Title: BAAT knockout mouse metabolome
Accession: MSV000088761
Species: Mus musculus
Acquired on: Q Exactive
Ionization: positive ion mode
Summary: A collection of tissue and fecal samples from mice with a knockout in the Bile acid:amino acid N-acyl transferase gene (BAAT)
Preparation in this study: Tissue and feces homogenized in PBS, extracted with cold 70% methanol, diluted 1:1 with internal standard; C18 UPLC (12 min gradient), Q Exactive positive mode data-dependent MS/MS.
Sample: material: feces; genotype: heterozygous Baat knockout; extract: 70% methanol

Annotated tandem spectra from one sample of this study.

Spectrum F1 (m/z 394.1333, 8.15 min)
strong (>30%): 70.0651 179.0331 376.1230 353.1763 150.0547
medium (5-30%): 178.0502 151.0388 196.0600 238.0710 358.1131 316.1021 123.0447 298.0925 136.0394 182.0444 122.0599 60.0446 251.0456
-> Likely formula C15H23NO11 ([M+H]+, ion C15H24NO11+).
Peaks:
376.1230 C15H22NO10+
358.1131 C15H20NO9+
316.1021 C13H18NO8+
298.0925 C13H16NO7+
196.0600 C9H10NO4+
182.0444 C8H8NO4+
179.0331 C9H7O4+
178.0502 C9H8NO3+
151.0388 C8H7O3+
150.0547 C8H8NO2+
136.0394 C7H6NO2+
123.0447 C7H7O2+
122.0599 C7H8NO+
70.0651 C4H8N+
60.0446 C2H6NO+
Structure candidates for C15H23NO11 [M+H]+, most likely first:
CC(=O)NC1C(O)CC(O)(C(=O)O)OC1C(OC(C)=O)C(O)COC(C)=O, p=0.43
CC(=O)NC(C(O)CC(=O)C(=O)O)C(O)C(OC(C)=O)C(O)COC(C)=O, p=0.09
CC(=O)NC1C(O)CC(O)(C(=O)O)OC1C(O)C(COC(C)=O)OC(C)=O, p=0.07
CC(=O)NC1C(C(O)C(O)CO)OC(O)(C(=O)O)C(C(C)=O)(C(C)=O)C1O, p=0.04
other, p=0.37

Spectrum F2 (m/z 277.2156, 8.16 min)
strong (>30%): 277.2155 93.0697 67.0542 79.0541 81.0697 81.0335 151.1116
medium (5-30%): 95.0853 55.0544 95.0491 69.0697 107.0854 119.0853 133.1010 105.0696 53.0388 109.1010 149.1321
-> Composition C18H29O2+; not identified further.
Peaks:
277.2155 precursor
151.1116 C10H15O+
149.1321 C11H17+
133.1010 C10H13+
119.0853 C9H11+
109.1010 C8H13+
107.0854 C8H11+
105.0696 C8H9+
95.0853 C7H11+
95.0491 C6H7O+
93.0697 C7H9+
81.0697 C6H9+
81.0335 C5H5O+
79.0541 C6H7+
69.0697 C5H9+
67.0542 C5H7+
55.0544 C4H7+
53.0388 C4H5+

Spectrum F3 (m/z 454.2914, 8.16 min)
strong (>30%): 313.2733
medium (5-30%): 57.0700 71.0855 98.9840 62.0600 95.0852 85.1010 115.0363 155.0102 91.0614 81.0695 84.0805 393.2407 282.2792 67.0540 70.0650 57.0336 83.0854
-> Level 3: LPE 16:0 | C21H44NO7P | [M+H]+.
Peaks:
393.2407 C19H38O6P+
313.2733 C19H37O3+
282.2792 C18H36NO+
155.0102 C3H8O5P+
98.9840 H4O4P+
95.0852 C7H11+
85.1010 C6H13+
84.0805 C5H10N+
83.0854 C6H11+
81.0695 C6H9+
71.0855 C5H11+
70.0650 C4H8N+
67.0540 C5H7+
62.0600 C2H8NO+
57.0700 C4H9+
57.0336 C3H5O+

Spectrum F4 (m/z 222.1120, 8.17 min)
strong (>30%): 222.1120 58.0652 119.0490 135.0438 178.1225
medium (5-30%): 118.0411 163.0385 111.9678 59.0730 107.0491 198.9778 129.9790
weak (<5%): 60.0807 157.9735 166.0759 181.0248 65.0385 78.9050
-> Composition C12H16NO3+; not identified further.
Peaks:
222.1120 precursor
178.1225 C11H16NO+
163.0385 C9H7O3+
135.0438 C8H7O2+
119.0490 C8H7O+
118.0411 C8H6O+•
107.0491 C7H7O+
65.0385 C5H5+
60.0807 C3H10N+
58.0652 C3H8N+

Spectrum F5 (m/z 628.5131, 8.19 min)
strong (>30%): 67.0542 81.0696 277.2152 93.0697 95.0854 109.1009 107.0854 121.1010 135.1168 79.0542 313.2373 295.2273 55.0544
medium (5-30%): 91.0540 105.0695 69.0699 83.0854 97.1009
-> Likely formula C36H66O7 ([M+NH4]+, ion C36H70NO7+).
Peaks:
313.2373 C18H33O4+
295.2273 C18H31O3+
277.2152 C18H29O2+
135.1168 C10H15+
121.1010 C9H13+
109.1009 C8H13+
107.0854 C8H11+
105.0695 C8H9+
97.1009 C7H13+
95.0854 C7H11+
93.0697 C7H9+
91.0540 C7H7+
83.0854 C6H11+
81.0696 C6H9+
79.0542 C6H7+
69.0699 C5H9+
67.0542 C5H7+
55.0544 C4H7+
Structure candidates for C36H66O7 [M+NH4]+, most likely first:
CCCCCC=CCC(O)C(O)CCCCCCCC(=O)OC(CCCCCCCC(=O)O)C(O)CC=CCCCCC (in silico), p=0.07
CCCCCC=CCC(O)C(O)CCCCCCCC(=O)OC(CC=CCCCCC)C(O)CCCCCCCC(=O)O (in silico), p=0.06
other, p=0.87

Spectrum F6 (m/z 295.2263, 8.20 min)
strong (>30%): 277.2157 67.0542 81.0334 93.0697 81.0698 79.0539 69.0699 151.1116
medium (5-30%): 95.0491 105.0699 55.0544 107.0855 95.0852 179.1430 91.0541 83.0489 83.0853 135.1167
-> Composition C18H31O3+; not identified further.
Peaks:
277.2157 C18H29O2+
179.1430 C12H19O+
151.1116 C10H15O+
135.1167 C10H15+
107.0855 C8H11+
105.0699 C8H9+
95.0852 C7H11+
95.0491 C6H7O+
93.0697 C7H9+
91.0541 C7H7+
83.0853 C6H11+
83.0489 C5H7O+
81.0698 C6H9+
81.0334 C5H5O+
79.0539 C6H7+
69.0699 C5H9+
67.0542 C5H7+
55.0544 C4H7+

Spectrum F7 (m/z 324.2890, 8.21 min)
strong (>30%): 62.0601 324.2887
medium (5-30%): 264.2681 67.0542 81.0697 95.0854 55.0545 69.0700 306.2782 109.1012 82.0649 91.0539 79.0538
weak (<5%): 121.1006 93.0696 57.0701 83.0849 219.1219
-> Lipid: NAE 18:2 (C20H37NO2, [M+H]+).
Peaks:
324.2887 precursor
306.2782 C20H36NO+
264.2681 C18H34N+
121.1006 C9H13+
109.1012 C8H13+
95.0854 C7H11+
93.0696 C7H9+
91.0539 C7H7+
82.0649 C5H8N+
81.0697 C6H9+
79.0538 C6H7+
69.0700 C5H9+
67.0542 C5H7+
62.0601 C2H8NO+
55.0545 C4H7+

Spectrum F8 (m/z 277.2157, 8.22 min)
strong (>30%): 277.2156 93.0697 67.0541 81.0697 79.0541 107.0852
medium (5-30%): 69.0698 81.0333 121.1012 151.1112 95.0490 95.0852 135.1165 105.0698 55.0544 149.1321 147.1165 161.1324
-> Composition C18H29O2+; not identified further.
Peaks:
277.2156 precursor
161.1324 C12H17+
151.1112 C10H15O+
149.1321 C11H17+
147.1165 C11H15+
135.1165 C10H15+
121.1012 C9H13+
107.0852 C8H11+
105.0698 C8H9+
95.0852 C7H11+
95.0490 C6H7O+
93.0697 C7H9+
81.0697 C6H9+
81.0333 C5H5O+
79.0541 C6H7+
69.0698 C5H9+
67.0541 C5H7+
55.0544 C4H7+

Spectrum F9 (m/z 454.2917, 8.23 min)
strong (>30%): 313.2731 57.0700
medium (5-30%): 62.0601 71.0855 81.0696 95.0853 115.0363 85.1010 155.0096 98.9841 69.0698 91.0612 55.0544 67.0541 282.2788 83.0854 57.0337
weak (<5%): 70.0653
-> LPE 16:0, C21H44NO7P, [M+H]+; lysophosphatidylethanolamine by its class-specific fragments.
Peaks:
313.2731 C19H37O3+
282.2788 C18H36NO+
155.0096 C3H8O5P+
98.9841 H4O4P+
95.0853 C7H11+
85.1010 C6H13+
83.0854 C6H11+
81.0696 C6H9+
71.0855 C5H11+
70.0653 C4H8N+
69.0698 C5H9+
67.0541 C5H7+
62.0601 C2H8NO+
57.0700 C4H9+
57.0337 C3H5O+
55.0544 C4H7+

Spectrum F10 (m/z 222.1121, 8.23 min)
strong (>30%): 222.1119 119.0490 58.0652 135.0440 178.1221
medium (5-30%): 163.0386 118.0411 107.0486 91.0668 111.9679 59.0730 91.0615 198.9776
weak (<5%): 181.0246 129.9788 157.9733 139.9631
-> Composition C12H16NO3+; not identified further. May be an in-source fragment.
Peaks:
222.1119 precursor
178.1221 C11H16NO+
163.0386 C9H7O3+
135.0440 C8H7O2+
119.0490 C8H7O+
118.0411 C8H6O+•
107.0486 C7H7O+
58.0652 C3H8N+

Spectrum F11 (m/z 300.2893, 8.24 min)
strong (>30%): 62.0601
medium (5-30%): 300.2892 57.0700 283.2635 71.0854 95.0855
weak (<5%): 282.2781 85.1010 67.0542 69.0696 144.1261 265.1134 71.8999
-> [M+H]+, C18H37NO2, CCCCCCCCCCCCCCCC(=O)NCCO, Palmitoylethanolamide [level 2] Lipid shorthand: NAE 16:0. Chain isomers are possible.
Peaks:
300.2892 precursor
283.2635 C18H35O2+
282.2781 C18H36NO+
95.0855 C7H11+
85.1010 C6H13+
71.0854 C5H11+
69.0696 C5H9+
67.0542 C5H7+
62.0601 C2H8NO+
57.0700 C4H9+

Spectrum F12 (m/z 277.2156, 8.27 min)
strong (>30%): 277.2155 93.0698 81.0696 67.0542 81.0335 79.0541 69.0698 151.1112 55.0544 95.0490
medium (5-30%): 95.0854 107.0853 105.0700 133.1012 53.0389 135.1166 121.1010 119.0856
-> Composition C18H29O2+; not identified further.
Peaks:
277.2155 precursor
151.1112 C10H15O+
135.1166 C10H15+
133.1012 C10H13+
121.1010 C9H13+
119.0856 C9H11+
107.0853 C8H11+
105.0700 C8H9+
95.0854 C7H11+
95.0490 C6H7O+
93.0698 C7H9+
81.0696 C6H9+
81.0335 C5H5O+
79.0541 C6H7+
69.0698 C5H9+
67.0542 C5H7+
55.0544 C4H7+
53.0389 C4H5+
